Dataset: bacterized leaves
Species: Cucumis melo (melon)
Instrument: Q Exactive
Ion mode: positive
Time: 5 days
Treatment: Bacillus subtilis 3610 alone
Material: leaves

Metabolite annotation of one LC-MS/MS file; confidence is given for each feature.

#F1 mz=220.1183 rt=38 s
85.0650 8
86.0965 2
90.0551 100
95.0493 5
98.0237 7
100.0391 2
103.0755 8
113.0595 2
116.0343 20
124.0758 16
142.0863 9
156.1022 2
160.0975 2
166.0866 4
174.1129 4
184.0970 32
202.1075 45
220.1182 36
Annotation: [M+H]+, C9H17NO5, CC(C)(CO)C(O)C(=O)NCCC(=O)O, pantothenic acid [level 2] Stereochemistry is not determined.

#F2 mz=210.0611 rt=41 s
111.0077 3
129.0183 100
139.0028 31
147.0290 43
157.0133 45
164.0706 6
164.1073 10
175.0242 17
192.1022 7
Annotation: Peaks explained: 157.0133 C6H5O5+, 129.0183 C5H5O4+. [M+NH4]+ of Citric acid (C6H8O7); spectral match. O=C(O)CC(O)(CC(=O)O)C(=O)O. Class: Organic acids and derivatives > Carboxylic acids and derivatives.

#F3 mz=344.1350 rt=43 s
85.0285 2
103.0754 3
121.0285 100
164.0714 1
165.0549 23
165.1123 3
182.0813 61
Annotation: Fragment formulas: 182.0813 C9H12NO3+, 165.0549 C9H9O3+, 121.0285 C7H5O2+. Ion formula C15H22NO8+; adduct and structure open.

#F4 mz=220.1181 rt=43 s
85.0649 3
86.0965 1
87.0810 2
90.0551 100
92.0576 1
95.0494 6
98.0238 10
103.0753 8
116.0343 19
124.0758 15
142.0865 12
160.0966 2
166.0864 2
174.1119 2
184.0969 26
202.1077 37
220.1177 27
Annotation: C9H17NO5, seen as [M+H]+. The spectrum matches pantothenic acid, OCC(C)(C)C(O)C(=O)NCCC(=O)O (MSI level 2). (Organic oxygen compounds / Organooxygen compounds)

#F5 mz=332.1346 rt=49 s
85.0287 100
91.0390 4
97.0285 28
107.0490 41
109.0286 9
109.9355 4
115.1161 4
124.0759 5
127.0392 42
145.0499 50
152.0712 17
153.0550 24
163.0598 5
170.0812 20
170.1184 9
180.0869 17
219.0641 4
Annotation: Ion formula C14H22NO8+; adduct and structure open.

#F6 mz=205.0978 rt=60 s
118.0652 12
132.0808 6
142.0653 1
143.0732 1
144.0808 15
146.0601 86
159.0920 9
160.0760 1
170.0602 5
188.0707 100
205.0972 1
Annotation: Losses: H3N (ammonia) to 188.0707. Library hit: Tryptophan; C11H12N2O2; [M+H]+; NC(Cc1c[nH]c2ccccc12)C(=O)O. The spectrum does not separate it from O=C(O)CNCc1c[nH]c2ccccc12.

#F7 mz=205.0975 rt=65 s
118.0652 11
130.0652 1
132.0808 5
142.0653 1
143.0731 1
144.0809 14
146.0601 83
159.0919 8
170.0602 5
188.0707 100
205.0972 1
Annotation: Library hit: Tryptophan; C11H12N2O2; [M+H]+; NC(Cc1c[nH]c2ccccc12)C(=O)O. Alternative with the same formula: O=C(O)CNCc1c[nH]c2ccccc12. Class: Organoheterocyclic compounds / Indoles and derivatives.

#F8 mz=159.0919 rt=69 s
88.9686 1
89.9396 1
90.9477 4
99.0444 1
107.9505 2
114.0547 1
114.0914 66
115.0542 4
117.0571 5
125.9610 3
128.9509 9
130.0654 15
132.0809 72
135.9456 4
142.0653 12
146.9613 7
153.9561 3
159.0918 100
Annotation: Fragment formulas: 142.0653 C10H8N+, 132.0809 C9H10N+, 130.0654 C9H8N+, 115.0542 C9H7+. Ion formula C10H11N2+; adduct and structure open.

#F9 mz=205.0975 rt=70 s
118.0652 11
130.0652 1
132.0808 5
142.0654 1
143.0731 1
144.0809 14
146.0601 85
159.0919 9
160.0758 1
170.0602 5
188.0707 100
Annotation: Peaks explained: 188.0707 C11H10NO2+, 170.0602 C11H8NO+, 159.0919 C10H11N2+, 146.0601 C9H8NO+, 144.0809 C10H10N+, 118.0652 C8H8N+. Tryptophan, C11H12N2O2, [M+H]+, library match (level 2). SMILES NC(Cc1c[nH]c2ccccc12)C(=O)O Could also be O=C(O)CNCc1c[nH]c2ccccc12. Compound class: Organoheterocyclic compounds > Indoles and derivatives.

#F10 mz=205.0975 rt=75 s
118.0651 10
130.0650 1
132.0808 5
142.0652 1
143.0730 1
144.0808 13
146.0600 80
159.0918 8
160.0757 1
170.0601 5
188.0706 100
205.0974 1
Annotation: Putatively Tryptophan (C11H12N2O2, [M+H]+): NC(Cc1c[nH]c2ccccc12)C(=O)O Ambiguous: O=C(O)CNCc1c[nH]c2ccccc12 fits too.

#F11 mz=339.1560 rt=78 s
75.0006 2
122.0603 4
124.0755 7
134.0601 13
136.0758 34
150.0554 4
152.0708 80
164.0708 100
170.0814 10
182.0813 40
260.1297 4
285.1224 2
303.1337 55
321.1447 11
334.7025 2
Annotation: Ion formula C16H23N2O6+; adduct and structure open.

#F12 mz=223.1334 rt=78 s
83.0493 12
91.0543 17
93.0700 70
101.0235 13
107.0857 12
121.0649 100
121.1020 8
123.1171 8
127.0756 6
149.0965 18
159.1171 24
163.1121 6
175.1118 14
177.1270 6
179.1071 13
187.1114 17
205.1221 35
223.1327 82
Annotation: Ion formula C13H19O3+; adduct and structure open.

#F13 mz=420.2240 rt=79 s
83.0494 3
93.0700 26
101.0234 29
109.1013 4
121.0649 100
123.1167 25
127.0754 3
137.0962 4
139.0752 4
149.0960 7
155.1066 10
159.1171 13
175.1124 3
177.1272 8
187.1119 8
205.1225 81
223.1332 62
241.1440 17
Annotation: Ion C19H34NO9+, likely [M+NH4]+ of C19H30O9; structure open.

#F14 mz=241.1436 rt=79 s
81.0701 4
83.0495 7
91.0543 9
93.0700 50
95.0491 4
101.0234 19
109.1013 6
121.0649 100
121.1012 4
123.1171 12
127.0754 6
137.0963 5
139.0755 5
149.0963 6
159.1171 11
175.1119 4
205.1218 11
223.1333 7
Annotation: Peaks explained: 123.1171 C9H15+, 121.0649 C8H9O+, 101.0234 C4H5O3+, 93.0700 C7H9+. Ion formula C13H21O4+; adduct and structure open.

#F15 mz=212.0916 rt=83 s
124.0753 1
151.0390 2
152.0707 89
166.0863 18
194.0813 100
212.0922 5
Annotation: Ion C10H14NO4+, likely [M+H]+ of C10H13NO4; structure open.

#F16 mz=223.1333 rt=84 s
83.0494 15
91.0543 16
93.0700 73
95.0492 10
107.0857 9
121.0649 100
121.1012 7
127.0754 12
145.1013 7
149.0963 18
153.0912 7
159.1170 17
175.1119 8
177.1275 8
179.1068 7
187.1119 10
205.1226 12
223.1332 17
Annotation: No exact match. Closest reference: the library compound, CC(=O)CCCCC(=O)CCCCC(=O)O ([M+H-H2O]+ 211.1329), shifted by +12.0000 (+C). 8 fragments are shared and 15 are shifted. That gives C13H19O3+. Treat the relationship as a lead only.

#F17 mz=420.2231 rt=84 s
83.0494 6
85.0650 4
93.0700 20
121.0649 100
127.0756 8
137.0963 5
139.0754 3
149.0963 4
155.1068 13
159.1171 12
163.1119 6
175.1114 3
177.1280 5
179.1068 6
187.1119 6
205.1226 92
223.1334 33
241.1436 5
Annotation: Main product ions: 223.1334 C13H19O3+, 205.1226 C13H17O2+, 121.0649 C8H9O+. Ion C19H34NO9+, likely [M+NH4]+ of C19H30O9; structure open.

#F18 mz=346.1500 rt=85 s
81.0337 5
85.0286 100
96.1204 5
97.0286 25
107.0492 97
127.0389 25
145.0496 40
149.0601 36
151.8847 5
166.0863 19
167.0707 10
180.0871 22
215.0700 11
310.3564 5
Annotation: Peaks explained: 149.0601 C9H9O2+, 145.0496 C6H9O4+, 127.0389 C6H7O3+, 107.0492 C7H7O+, 97.0286 C5H5O2+, 85.0286 C4H5O2+. Ion formula C15H24NO8+; adduct and structure open.

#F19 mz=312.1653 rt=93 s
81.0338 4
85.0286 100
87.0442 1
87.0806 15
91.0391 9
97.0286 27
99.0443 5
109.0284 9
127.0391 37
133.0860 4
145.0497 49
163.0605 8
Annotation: Assigned ions: 145.0497 C6H9O4+, 85.0286 C4H5O2+. Ion C12H26NO8+, likely [M+NH4]+ of C12H22O8; structure open.

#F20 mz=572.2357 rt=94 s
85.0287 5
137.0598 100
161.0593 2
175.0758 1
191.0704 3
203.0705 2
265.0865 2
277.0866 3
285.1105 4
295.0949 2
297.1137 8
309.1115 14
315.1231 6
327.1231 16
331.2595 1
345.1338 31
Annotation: Ion C26H38NO13+, likely [M+NH4]+ of C26H34O13; structure open.
Chance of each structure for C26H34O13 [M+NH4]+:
  COc1cc(C2OCC(O)(Cc3ccc(OC4OC(CO)C(O)C(O)C4O)c(OC)c3)C2(O)CO)ccc1O 0.06
  COc1cc(CC2(O)COC(c3ccc(OC4OC(CO)C(O)C(O)C4O)c(OC)c3)C2(O)CO)ccc1O 0.04
  something else 0.90

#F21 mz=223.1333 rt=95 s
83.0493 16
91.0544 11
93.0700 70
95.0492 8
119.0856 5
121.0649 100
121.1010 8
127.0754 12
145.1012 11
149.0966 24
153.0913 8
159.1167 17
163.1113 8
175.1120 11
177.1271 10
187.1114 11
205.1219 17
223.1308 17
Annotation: Fragment formulas: 205.1219 C13H17O2+, 159.1167 C12H15+, 127.0754 C7H11O2+, 121.0649 C8H9O+, 93.0700 C7H9+, 83.0493 C5H7O+. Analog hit: a known compound | CC(=O)CCCCC(=O)CCCCC(=O)O | [M+H-H2O]+ | delta +12.0000 | +C. 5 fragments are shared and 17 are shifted. That gives C13H19O3+. The scaffold is a hypothesis.

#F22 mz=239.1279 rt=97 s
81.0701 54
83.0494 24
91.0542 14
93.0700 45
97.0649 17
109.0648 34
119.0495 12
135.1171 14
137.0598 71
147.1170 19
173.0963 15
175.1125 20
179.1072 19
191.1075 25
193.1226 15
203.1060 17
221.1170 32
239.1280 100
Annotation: Ion C13H19O4+, likely [M+H]+ of C13H18O4; structure open.

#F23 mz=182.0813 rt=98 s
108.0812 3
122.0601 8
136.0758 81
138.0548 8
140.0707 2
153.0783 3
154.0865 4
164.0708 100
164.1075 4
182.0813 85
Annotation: Fragments: 164.0708 C9H10NO2+, 136.0758 C8H10NO+. Ion formula C9H12NO3+; adduct and structure open.

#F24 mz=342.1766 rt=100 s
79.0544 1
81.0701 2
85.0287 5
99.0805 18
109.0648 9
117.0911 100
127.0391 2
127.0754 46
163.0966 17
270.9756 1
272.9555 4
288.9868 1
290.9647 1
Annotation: Ion C13H28NO9+, likely [M+NH4]+ of C13H24O9; structure open. Class: Fatty Acyls.

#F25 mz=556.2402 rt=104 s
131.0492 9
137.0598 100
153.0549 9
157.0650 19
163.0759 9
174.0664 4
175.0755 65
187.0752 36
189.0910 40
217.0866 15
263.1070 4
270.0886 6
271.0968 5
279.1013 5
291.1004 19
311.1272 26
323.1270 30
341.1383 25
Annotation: C26H34O12, [M+NH4]+, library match (level 2). SMILES COc1cc(C(O)C2COC(c3ccc(OC4OC(CO)C(O)C(O)C4O)c(OC)c3)C2CO)ccc1O Isomers are not excluded.

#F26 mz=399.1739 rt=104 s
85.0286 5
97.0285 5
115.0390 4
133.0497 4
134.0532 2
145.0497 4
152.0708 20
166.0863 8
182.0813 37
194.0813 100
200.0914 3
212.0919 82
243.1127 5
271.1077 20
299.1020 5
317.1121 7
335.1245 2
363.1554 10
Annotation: Level 4: C22H23FN2O4 | [M+H]+.

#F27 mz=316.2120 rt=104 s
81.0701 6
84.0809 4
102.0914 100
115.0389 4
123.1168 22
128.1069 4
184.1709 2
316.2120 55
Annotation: Main product ions: 123.1168 C9H15+, 102.0914 C5H12NO+, 81.0701 C6H9+. Ion C16H30NO5+, likely [M+H]+ of C16H29NO5; structure open. Class: Fatty Acyls.
Chance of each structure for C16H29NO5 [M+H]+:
  COC(=O)CCC(=O)OCCN1C(C)(C)CC(O)CC1(C)C 0.11
  CC1(C)CC(OC(=O)CCCC(=O)O)CC(C)(C)N1CCO (in silico) 0.03
  COC(=O)CCC(=O)OC1CC(C)(C)N(CCO)C(C)(C)C1 (in silico) 0.03
  something else 0.83

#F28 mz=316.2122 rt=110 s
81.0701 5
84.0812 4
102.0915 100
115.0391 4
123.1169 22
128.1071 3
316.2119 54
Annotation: Ion C16H30NO5+, likely [M+H]+ of C16H29NO5; structure open. Class: Fatty Acyls.
Chance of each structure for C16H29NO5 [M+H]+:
  COC(=O)CCC(=O)OCCN1C(C)(C)CC(O)CC1(C)C 0.11
  CC1(C)CC(OC(=O)CCCC(=O)O)CC(C)(C)N1CCO (in silico) 0.03
  COC(=O)CCC(=O)OC1CC(C)(C)N(CCO)C(C)(C)C1 (in silico) 0.03
  something else 0.83

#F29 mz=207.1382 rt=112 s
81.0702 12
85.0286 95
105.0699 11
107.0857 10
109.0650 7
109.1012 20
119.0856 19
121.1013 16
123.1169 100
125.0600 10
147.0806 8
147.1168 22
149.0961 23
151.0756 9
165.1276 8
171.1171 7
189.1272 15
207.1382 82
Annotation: Assigned ions: 149.0961 C10H13O+, 147.1168 C11H15+, 123.1169 C9H15+, 85.0286 C4H5O2+. Ion formula C13H19O2+; adduct and structure open. May be an in-source fragment.
